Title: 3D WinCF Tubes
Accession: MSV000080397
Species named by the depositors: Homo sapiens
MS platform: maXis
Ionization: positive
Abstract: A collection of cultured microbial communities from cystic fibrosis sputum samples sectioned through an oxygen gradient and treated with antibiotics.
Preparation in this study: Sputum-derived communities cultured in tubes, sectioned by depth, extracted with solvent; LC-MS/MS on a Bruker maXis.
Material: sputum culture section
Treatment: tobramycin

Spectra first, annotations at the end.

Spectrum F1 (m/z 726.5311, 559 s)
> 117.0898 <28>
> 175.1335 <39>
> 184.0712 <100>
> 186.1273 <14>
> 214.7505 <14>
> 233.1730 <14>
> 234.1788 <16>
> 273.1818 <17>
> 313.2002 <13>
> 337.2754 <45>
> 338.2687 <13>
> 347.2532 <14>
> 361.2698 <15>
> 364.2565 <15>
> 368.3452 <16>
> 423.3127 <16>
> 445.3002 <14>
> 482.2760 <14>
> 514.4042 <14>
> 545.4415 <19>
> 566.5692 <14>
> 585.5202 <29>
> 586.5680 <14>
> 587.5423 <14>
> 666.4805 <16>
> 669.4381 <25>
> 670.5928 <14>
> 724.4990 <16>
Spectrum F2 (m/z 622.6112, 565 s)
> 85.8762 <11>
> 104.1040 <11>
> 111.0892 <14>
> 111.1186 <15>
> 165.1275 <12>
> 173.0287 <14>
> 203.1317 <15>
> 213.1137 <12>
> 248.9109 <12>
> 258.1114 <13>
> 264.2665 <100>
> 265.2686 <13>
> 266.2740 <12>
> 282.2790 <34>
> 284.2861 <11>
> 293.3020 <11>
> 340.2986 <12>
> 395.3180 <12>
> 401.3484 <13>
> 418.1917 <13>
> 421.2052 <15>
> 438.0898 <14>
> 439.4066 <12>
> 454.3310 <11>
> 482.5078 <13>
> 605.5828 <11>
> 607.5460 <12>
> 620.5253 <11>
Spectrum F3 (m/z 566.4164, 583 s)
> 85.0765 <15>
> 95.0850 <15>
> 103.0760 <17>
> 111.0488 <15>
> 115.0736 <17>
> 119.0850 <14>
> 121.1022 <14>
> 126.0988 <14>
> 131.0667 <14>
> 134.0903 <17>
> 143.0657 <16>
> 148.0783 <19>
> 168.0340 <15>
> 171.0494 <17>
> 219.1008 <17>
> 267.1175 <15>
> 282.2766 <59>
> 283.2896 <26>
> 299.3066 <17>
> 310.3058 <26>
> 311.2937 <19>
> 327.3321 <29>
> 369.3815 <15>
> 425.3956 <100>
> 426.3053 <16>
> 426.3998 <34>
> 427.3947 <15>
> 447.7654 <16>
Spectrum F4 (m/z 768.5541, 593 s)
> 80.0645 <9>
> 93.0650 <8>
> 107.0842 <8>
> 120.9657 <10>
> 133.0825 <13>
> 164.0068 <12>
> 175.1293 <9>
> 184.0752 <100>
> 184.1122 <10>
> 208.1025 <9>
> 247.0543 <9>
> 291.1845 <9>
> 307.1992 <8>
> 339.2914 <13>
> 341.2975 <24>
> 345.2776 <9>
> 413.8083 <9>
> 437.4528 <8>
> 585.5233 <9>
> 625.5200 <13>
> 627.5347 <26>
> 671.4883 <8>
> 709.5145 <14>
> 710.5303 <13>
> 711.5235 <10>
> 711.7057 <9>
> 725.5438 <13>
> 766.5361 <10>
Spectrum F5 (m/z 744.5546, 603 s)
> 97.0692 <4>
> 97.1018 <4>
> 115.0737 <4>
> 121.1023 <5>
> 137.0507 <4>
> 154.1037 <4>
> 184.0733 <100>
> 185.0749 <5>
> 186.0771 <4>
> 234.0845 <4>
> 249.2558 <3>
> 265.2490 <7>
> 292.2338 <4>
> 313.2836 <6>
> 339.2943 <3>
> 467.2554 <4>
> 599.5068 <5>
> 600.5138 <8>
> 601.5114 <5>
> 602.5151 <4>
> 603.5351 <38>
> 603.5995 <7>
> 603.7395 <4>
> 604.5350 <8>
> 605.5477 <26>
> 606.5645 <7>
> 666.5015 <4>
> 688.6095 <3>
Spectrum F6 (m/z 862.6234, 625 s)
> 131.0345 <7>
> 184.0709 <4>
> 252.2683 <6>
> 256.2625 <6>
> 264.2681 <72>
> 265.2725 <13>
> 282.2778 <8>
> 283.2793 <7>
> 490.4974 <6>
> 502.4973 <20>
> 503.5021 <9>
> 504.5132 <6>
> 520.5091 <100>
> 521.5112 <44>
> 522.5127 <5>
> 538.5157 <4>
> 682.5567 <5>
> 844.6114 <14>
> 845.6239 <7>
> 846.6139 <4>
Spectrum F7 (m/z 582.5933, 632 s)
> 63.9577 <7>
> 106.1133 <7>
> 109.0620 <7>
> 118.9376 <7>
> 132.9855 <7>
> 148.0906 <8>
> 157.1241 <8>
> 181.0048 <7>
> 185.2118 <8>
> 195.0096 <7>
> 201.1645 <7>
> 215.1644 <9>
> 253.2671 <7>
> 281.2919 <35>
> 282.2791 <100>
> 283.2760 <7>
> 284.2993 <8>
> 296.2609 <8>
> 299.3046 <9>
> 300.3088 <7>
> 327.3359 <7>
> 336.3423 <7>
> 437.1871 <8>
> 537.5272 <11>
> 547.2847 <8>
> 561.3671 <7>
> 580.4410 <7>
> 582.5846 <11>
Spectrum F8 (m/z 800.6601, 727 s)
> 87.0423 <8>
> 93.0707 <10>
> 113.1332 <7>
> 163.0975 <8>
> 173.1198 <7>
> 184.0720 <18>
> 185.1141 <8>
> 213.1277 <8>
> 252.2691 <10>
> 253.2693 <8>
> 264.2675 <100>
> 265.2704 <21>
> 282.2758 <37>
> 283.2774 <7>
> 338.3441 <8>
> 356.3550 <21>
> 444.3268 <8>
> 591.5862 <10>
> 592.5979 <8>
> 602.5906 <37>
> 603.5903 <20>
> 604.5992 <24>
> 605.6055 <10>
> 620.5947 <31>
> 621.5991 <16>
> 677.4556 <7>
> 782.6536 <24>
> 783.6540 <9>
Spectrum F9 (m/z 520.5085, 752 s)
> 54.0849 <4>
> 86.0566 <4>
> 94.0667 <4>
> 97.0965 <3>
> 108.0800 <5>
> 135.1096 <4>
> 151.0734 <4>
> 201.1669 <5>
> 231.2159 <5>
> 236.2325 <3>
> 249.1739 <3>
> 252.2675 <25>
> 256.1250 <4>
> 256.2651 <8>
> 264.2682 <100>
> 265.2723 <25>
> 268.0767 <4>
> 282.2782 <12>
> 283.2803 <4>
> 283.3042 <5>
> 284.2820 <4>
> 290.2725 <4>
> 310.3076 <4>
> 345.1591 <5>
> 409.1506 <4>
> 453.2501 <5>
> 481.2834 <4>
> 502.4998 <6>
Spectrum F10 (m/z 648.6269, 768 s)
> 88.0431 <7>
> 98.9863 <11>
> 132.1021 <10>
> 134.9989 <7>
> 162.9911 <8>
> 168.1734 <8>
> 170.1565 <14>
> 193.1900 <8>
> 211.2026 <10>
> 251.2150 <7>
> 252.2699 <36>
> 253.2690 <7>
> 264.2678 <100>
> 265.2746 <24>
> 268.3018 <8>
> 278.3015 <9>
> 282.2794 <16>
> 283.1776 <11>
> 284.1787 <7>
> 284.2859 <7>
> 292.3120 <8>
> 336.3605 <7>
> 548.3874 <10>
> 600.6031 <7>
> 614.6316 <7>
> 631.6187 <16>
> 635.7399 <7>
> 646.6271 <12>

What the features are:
F1 (726.5311): Not annotated.
F2 (622.6112): [M+H]+ of Cer 18:1;O2/22:0, C40H79NO3 (rule-based lipid annotation).
Assigned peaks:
- 165.1275: C11H17O+
- 264.2665: C18H34N+
- 282.2790: C18H36NO+
- 605.5828: C40H77O3+
F3 (566.4164): Level 3: LPE 24:0 | C29H60NO7P | [M+H]+. Branching and the place of the chain on the backbone are not determined.
Assigned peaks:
- 95.0850: C7H11+
- 103.0760: C5H11O2+
- 115.0736: C6H11O2+
- 119.0850: C9H11+
- 121.1022: C9H13+
- 219.1008: C13H15O3+
- 282.2766: C18H36NO+
- 311.2937: C20H39O2+
- 425.3956: C27H53O3+
F4 (768.5541): The ion is C43H79NO8P+. Class: Glycerophospholipids.
Assigned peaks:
- 107.0842: C8H11+
- 184.1122: C13H14N+
- 345.2776: C23H37O2+
- 585.5233: C39H69O3+
- 627.5347: C41H71O4+
- 709.5145: C41H74O7P+
- 725.5438: C42H78O7P+
F5 (744.5546): The ion is C41H79NO8P+. Class: Glycerophospholipids.
Assigned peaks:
- 97.1018: C7H13+
- 602.5151: C38H68NO4+
- 603.5351: C39H71O4+
- 605.5477: C39H73O4+
F6 (862.6234): Hex2Cer 18:1;O2/16:0, C46H87NO13, [M+H]+ (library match). Class: dihexosylceramide.
Assigned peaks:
- 252.2683: C17H34N+
- 256.2625: C16H34NO+
- 264.2681: C18H34N+
- 282.2778: C18H36NO+
- 490.4974: C33H64NO+
- 502.4973: C34H64NO+
- 504.5132: C34H66NO+
- 520.5091: C34H66NO2+
- 538.5157: C34H68NO3+
F7 (582.5933): The ion is C36H76N3O2+. This ion alone may not settle the call.
Assigned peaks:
- 201.1645: C15H21+
- 281.2919: C18H37N2+
- 282.2791: C18H36NO+
- 299.3046: C18H39N2O+
- 327.3359: C20H43N2O+
- 582.5846: precursor
F8 (800.6601): Ion C46H90NO9+, likely [M+H]+ of C46H89NO9; structure open.
Assigned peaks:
- 93.0707: C7H9+
- 113.1332: C8H17+
- 213.1277: C15H17O+
- 252.2691: C17H34N+
- 264.2675: C18H34N+
- 282.2758: C18H36NO+
- 444.3268: C24H46NO6+
- 591.5862: C43H75+
- 592.5979: C39H78NO2+
- 604.5992: C40H78NO2+
- 620.5947: C40H78NO3+
- 621.5991: C44H77O+
- 782.6536: C46H88NO8+
F9 (520.5085): Head-group and chain ions give ceramide: Cer 18:1;O2/16:0, C34H67NO3, [M+H-H2O]+.
Assigned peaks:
- 108.0800: C7H10N+
- 252.2675: C17H34N+
- 264.2682: C18H34N+
- 282.2782: C18H36NO+
- 310.3076: C20H40NO+
- 502.4998: C34H64NO+
F10 (648.6269): Lipid: Cer 18:1;O2/24:1 (C42H81NO3, [M+H]+).
Assigned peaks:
- 132.1021: C6H14NO2+
- 168.1734: C11H22N+
- 252.2699: C17H34N+
- 264.2678: C18H34N+
- 282.2794: C18H36NO+
- 336.3605: C23H46N+
- 600.6031: C41H78NO+
